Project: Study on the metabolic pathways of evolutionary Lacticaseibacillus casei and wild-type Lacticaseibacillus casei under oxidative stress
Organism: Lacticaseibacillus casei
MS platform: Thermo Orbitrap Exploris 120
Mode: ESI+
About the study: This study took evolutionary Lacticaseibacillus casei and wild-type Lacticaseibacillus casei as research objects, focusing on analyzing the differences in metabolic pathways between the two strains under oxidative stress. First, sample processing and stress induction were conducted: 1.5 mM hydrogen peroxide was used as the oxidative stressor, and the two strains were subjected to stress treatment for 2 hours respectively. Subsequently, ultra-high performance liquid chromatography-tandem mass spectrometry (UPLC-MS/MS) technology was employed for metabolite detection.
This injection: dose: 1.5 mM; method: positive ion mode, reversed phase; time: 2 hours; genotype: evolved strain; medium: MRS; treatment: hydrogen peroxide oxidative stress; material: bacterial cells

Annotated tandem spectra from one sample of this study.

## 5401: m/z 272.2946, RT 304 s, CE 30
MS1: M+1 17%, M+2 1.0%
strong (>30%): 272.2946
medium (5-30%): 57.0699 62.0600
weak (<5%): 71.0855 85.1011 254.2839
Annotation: Likely formula C17H37NO ([M+H]+, ion C17H38NO+).
Candidates for C17H37NO [M+H]+, with the chance of each: CCCCCCCCCCCCCC(C)NCCO (in silico): 12%; 2-pentadecoxyethanamine, CCCCCCCCCCCCCCCOCCN: 10%; something else: 78%
Fragment ions: 57.0699 = C4H9+; 62.0600 = C2H8NO+; 71.0855 = C5H11+; 85.1011 = C6H13+ (C11H25NO lost); 272.2946 = C17H38NO+ precursor

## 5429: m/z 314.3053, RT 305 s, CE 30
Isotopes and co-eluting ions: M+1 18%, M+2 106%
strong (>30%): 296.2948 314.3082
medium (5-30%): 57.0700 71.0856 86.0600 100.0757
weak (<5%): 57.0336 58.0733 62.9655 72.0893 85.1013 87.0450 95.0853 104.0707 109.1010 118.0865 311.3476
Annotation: Unassigned.

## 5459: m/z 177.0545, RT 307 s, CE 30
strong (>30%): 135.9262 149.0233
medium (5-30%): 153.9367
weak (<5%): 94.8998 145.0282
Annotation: Ion formula C10H9O3+; adduct and structure open.
Candidates for C10H10O4 [M+H-H2O]+, with the chance of each: Monoethyl phthalate, CCOC(=O)c1ccccc1C(=O)O: 26%; something else: 74%
Fragment ions: 149.0233 = C8H5O3+ (C2H4 lost)

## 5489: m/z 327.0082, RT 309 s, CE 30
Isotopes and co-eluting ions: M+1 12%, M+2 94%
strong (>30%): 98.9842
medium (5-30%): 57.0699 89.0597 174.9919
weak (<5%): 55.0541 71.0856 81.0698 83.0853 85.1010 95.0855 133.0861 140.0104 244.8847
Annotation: Ion formula C9H19Cl3O4P+; adduct and structure open. Likely class: Organic phosphoric acids and derivatives.
Candidates for C9H18Cl3O4P [M+H]+, with the chance of each: Tris(1-chloro-2-propyl)phosphate, CC(CCl)OP(=O)(OC(C)CCl)OC(C)CCl: 28%; bis(1-chloropropan-2-yl) 2-chloropropyl phosphate, CC(Cl)COP(=O)(OC(C)CCl)OC(C)CCl: 5%; Tris(2-chloropropyl) phosphate, CC(Cl)COP(=O)(OCC(C)Cl)OCC(C)Cl: 4%; something else: 63%
Fragment ions: 57.0699 = C4H9+

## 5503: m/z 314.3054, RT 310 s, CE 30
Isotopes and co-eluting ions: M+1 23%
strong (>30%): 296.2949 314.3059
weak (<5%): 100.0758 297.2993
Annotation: Likely formula C19H39NO2 ([M+H]+, ion C19H40NO2+).
Fragment ions: 296.2949 = C19H38NO+ (H2O lost); 314.3059 = C19H40NO2+ precursor

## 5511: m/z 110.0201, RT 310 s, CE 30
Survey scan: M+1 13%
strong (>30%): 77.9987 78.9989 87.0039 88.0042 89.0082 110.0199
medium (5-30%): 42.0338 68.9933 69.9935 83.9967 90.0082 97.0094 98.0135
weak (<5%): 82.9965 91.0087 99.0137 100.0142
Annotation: No annotation.

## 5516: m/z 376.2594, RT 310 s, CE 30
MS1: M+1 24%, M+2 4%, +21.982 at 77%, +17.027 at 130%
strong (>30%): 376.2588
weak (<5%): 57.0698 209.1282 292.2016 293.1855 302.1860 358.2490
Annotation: Ion formula C21H34N3O3+; adduct and structure open. Likely class: Benzene and substituted derivatives.
Fragment ions: 57.0698 = C4H9+; 209.1282 = C11H17N2O2+ (C10H17NO lost); 292.2016 = C16H26N3O2+ (C5H8O lost); 293.1855 = C16H25N2O3+ (C5H9N lost); 302.1860 = C17H24N3O2+ (C4H10O lost); 358.2490 = C21H32N3O2+ (H2O lost); 376.2588 = C21H34N3O3+ precursor

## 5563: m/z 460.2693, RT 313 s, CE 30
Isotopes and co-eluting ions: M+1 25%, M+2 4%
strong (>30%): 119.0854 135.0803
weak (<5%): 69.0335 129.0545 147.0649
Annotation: Formula only (level 4): ion C26H38NO6+; adduct uncertain.
Fragment ions: 69.0335 = C4H5O+; 119.0854 = C9H11+; 129.0545 = C6H9O3+; 135.0803 = C9H11O+

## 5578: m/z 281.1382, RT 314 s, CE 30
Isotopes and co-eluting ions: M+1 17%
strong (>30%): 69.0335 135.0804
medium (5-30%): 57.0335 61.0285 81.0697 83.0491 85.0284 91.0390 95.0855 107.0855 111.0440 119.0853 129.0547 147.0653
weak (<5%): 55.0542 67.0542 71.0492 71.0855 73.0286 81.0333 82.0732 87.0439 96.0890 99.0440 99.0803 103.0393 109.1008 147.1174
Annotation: Ion formula C15H21O5+; adduct and structure open.
Candidates for C15H22O6 [M+H-H2O]+, with the chance of each: Cc1ccc(C2OC(CO)C(O)C(C(O)CO)O2)cc1C: 27%; Cc1ccc(C2OCC(O)C(C(O)C(O)CO)O2)cc1C: 9%; Cc1ccc(C2OCC(O)C(C(O)C(O)CO)O2)c(C)c1: 7%; something else: 57%
Fragment ions: 57.0335 = C3H5O+; 61.0285 = C2H5O2+; 69.0335 = C4H5O+; 81.0697 = C6H9+; 83.0491 = C5H7O+ (C10H14O4 lost); 85.0284 = C4H5O2+ (C11H16O3 lost); 91.0390 = C3H7O3+ (C12H14O2 lost); 95.0855 = C7H11+ (C8H10O5 lost); 107.0855 = C8H11+ (C7H10O5 lost); 109.1008 = C8H13+ (C7H8O5 lost); 111.0440 = C6H7O2+ (C9H14O3 lost); 119.0853 = C9H11+ (C6H10O5 lost); 129.0547 = C6H9O3+ (C9H12O2 lost); 135.0804 = C9H11O+ (C6H10O4 lost); 147.0653 = C6H11O4+ (C9H10O lost)

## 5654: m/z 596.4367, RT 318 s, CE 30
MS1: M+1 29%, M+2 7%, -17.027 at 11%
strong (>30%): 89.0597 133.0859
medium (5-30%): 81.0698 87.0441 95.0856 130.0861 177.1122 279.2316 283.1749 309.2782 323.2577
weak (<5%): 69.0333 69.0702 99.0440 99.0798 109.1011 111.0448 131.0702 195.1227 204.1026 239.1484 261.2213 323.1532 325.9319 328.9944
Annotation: Ion formula C30H62NO10+; adduct and structure open.
Fragment ions: 81.0698 = C6H9+; 87.0441 = C4H7O2+; 89.0597 = C4H9O2+; 95.0856 = C7H11+; 109.1011 = C8H13+; 133.0859 = C6H13O3+; 177.1122 = C8H17O4+; 195.1227 = C8H19O5+; 204.1026 = C12H14NO2+; 239.1484 = C10H23O6+; 279.2316 = C18H31O2+; 283.1749 = C12H27O7+; 309.2782 = C20H37O2+; 323.2577 = C20H35O3+

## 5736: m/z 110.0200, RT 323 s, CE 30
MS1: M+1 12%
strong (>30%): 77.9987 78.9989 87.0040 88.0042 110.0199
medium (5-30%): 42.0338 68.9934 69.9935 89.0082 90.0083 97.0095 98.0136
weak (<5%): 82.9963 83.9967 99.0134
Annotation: Not annotated.

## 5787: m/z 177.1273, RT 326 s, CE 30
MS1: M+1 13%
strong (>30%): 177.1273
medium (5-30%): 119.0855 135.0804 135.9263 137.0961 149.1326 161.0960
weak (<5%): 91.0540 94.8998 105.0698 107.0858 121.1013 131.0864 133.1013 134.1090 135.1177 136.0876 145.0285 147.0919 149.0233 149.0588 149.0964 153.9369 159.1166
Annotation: Ion formula C12H17O+; adduct and structure open.
Fragment ions: 91.0540 = C7H7+ (C5H10O lost); 105.0698 = C8H9+ (C4H8O lost); 107.0858 = C8H11+ (C4H6O lost); 119.0855 = C9H11+ (C3H6O lost); 121.1013 = C9H13+ (C3H4O lost); 133.1013 = C10H13+ (C2H4O lost); 135.0804 = C9H11O+ (C3H6 lost); 135.1177 = C10H15+ (C2H2O lost); 137.0961 = C9H13O+ (C3H4 lost); 149.0964 = C10H13O+ (C2H4 lost); 149.1326 = C11H17+ (CO lost); 159.1166 = C12H15+ (H2O lost); 161.0960 = C11H13O+ (CH4 lost); 177.1273 = C12H17O+ precursor
